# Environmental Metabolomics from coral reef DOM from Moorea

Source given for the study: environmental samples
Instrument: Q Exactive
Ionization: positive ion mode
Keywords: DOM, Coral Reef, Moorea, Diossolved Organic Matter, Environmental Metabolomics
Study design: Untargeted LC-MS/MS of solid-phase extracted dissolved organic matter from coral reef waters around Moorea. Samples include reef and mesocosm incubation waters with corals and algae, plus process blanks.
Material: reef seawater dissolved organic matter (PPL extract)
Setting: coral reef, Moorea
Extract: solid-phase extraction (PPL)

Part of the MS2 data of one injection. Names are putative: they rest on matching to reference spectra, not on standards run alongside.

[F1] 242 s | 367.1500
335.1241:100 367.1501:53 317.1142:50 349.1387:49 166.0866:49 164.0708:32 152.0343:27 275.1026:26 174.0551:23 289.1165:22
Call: Likely formula C17H22N2O7 ([M+H]+, ion C17H23N2O7+). Estimated probability 0.78.
Peak assignments: 367.1501 = precursor; 349.1387 = C17H21N2O6+; 335.1241 = C16H19N2O6+; 317.1142 = C16H17N2O5+; 289.1165 = C12H19NO7+•; 275.1026 = C14H15N2O4+; 174.0551 = C10H8NO2+; 166.0866 = C9H12NO2+; 164.0708 = C9H10NO2+; 152.0343 = C7H6NO3+

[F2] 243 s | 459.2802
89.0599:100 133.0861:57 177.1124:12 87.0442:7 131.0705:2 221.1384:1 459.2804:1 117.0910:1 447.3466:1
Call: Best structure, with high confidence: decaethylene glycol, OCCOCCOCCOCCOCCOCCOCCOCCOCCOCCO (C20H42O11, [M+H]+). Class: Organooxygen compounds. Estimated probability 0.92.
Candidates for C20H42O11 [M+H]+, with the chance of each: decaethylene glycol, OCCOCCOCCOCCOCCOCCOCCOCCOCCOCCO: 92%; something else: 8%
Peak assignments: 459.2804 = precursor; 177.1124 = C8H17O4+ (*CCOCCOCCOCCO); 133.0861 = C6H13O3+ (*CCOCCOCCO); 89.0599 = C4H9O2+ (*CCOCCO); 87.0442 = C4H7O2+

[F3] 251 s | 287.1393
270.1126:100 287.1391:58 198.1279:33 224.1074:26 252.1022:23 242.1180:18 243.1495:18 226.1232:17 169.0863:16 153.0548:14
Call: Ion formula C16H19N2O3+; adduct and structure open. Estimated probability 1.00.
Peak assignments: 287.1391 = precursor; 270.1126 = C16H16NO3+; 252.1022 = C16H14NO2+; 243.1495 = C15H19N2O+; 242.1180 = C15H16NO2+; 226.1232 = C15H16NO+; 224.1074 = C15H14NO+; 198.1279 = C14H16N+; 169.0863 = C9H13O3+; 153.0548 = C8H9O3+

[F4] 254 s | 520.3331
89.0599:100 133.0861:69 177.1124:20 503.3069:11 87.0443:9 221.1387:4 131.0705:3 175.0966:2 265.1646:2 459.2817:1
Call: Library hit: undecaethylene glycol; C22H46O12; [M+NH4]+; OCCOCCOCCOCCOCCOCCOCCOCCOCCOCCOCCO. Class: Organic oxygen compounds > Organooxygen compounds.
Peak assignments: 503.3069 = C22H47O12+; 221.1387 = C10H21O5+ (*CCOCCOCCOCCOCCO); 177.1124 = C8H17O4+ (*CCOCCOCCOCCO); 175.0966 = C8H15O4+; 133.0861 = C6H13O3+ (*CCOCCOCCO); 131.0705 = C6H11O3+; 89.0599 = C4H9O2+ (*CCOCCO); 87.0443 = C4H7O2+

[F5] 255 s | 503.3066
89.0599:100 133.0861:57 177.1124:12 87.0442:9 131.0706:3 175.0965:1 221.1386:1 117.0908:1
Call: Neutral formula C22H46O12 ([M+H]+); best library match undecaethylene glycol, SMILES OCCOCCOCCOCCOCCOCCOCCOCCOCCOCCOCCO. Class: Organic oxygen compounds > Organooxygen compounds.
Peak assignments: 221.1386 = C10H21O5+ (*CCOCCOCCOCCOCCO); 177.1124 = C8H17O4+ (*CCOCCOCCOCCO); 175.0965 = C8H15O4+; 133.0861 = C6H13O3+ (*CCOCCOCCO); 131.0706 = C6H11O3+; 117.0908 = C6H13O2+; 89.0599 = C4H9O2+ (*CCOCCO); 87.0442 = C4H7O2+
